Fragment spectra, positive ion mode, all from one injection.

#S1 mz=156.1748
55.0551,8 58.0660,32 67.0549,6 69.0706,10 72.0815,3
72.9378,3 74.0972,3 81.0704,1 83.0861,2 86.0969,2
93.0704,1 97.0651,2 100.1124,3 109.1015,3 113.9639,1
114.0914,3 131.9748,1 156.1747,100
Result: Peaks explained: 69.0706 C5H9+, 67.0549 C5H7+, 58.0660 C3H8N+, 55.0551 C4H7+. Ion formula C10H22N+; adduct and structure open. tR 3.9 min.

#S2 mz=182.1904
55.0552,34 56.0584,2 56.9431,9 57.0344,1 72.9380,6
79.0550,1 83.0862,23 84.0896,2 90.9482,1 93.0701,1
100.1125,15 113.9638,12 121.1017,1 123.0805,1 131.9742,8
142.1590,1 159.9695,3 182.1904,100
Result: Ion formula C12H24N+; adduct and structure open. tR 3.9 min.

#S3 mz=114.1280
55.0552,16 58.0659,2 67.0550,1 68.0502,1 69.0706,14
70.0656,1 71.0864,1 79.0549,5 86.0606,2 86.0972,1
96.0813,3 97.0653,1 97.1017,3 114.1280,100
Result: Fragments: 69.0706 C5H9+, 55.0552 C4H7+. C7H16N+; most likely C7H15N as [M+H]+. No structure assigned. tR 3.9 min.
Structure candidates for C7H15N [M+H]+, most likely first: Azocane, C1CCCNCCC1: 11%; 2,6-Dimethylpiperidine, CC1CCCC(C)N1: 5%; 2-ethylpiperidine, CCC1CCCCN1: 5%; 2,4-dimethylpiperidine, CC1CCNC(C)C1: 4%; something else: 75%

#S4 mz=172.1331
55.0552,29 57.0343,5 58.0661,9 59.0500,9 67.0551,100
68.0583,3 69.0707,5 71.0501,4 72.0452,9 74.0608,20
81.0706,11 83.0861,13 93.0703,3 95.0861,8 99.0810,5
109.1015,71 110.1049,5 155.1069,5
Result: Main product ions: 109.1015 C8H13+, 67.0551 C5H7+. Ion formula C9H18NO2+; adduct and structure open. tR 3.8 min.

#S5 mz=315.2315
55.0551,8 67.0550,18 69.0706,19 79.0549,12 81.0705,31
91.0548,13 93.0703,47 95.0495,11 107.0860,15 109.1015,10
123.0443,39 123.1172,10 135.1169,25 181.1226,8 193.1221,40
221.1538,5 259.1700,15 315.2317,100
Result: C21H31O2+; most likely C21H30O2 as [M+H]+. No structure assigned. tR 3.9 min.
Structure candidates for C21H30O2 [M+H]+, most likely first: delta9-Tetrahydrocannabinol, CCCCCc1cc(O)c2c(c1)OC(C)(C)C1CCC(C)=CC21: 16%; Cannabidiol, C=C(C)C1CCC(C)=CC1c1c(O)cc(CCCCC)cc1O: 14%; C=C(C)C1CC(C)C=CC1c1c(O)cc(CCCCC)cc1O: 4%; C=C(C)C1CCC=C(C)C1c1c(O)cc(CCCCC)cc1O: 4%; something else: 62%

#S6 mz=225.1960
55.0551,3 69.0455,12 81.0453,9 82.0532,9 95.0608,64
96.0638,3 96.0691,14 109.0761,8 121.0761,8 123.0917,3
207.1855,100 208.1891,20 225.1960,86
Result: C13H25N2O+; most likely C13H24N2O as [M+H]+. No structure assigned. tR 3.9 min.
Structure candidates for C13H24N2O [M+H]+, most likely first: 1-(1H-imidazol-2-yl)decan-1-ol, CCCCCCCCCC(O)c1ncc[nH]1: 31%; something else: 69%

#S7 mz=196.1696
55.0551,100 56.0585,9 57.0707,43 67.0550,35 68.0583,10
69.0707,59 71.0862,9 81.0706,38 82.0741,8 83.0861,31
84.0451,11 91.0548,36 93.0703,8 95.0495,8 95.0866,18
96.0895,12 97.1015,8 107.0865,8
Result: Ion formula C12H22NO+; adduct and structure open. tR 3.8 min.

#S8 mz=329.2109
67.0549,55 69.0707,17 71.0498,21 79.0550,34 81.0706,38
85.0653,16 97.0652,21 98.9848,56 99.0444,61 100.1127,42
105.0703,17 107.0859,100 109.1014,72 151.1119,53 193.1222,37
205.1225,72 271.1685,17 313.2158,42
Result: Ion formula C21H29O3+; adduct and structure open. tR 3.9 min.

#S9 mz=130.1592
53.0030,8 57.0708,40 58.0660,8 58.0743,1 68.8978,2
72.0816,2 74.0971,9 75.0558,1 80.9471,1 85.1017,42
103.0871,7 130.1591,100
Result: Ion formula C8H20N+; adduct and structure open. Class: Organonitrogen compounds. tR 3.9 min.

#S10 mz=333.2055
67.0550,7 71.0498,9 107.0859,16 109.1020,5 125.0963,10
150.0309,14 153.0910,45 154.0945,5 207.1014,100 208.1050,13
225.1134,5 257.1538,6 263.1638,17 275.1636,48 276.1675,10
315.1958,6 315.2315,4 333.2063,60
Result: C20H29O4+; most likely C20H28O4 as [M+H]+. No structure assigned. Class: Benzopyrans. tR 3.9 min.
Structure candidates for C20H28O4 [M+H]+, most likely first: Cannabichromanon, CCCCCc1cc(O)c2c(c1)OC(C)(C)C(CCC(C)=O)C2=O: 53%; something else: 47%

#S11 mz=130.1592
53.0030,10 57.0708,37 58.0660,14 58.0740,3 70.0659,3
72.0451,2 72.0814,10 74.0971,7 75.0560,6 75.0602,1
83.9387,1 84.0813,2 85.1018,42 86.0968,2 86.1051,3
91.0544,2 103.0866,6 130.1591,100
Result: Peaks explained: 85.1018 C6H13+, 57.0708 C4H9+. Ion formula C8H20N+; adduct and structure open. Class: Organonitrogen compounds. tR 3.9 min.

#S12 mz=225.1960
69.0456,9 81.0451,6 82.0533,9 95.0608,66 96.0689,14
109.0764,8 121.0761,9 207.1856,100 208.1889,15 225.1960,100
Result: C13H25N2O+; most likely C13H24N2O as [M+H]+. No structure assigned. tR 3.8 min.
Structure candidates for C13H24N2O [M+H]+, most likely first: 1-(1H-imidazol-2-yl)decan-1-ol, CCCCCCCCCC(O)c1ncc[nH]1: 31%; something else: 69%

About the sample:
Organism listed for the study: Water
Material: river water passive sampler extract
Method: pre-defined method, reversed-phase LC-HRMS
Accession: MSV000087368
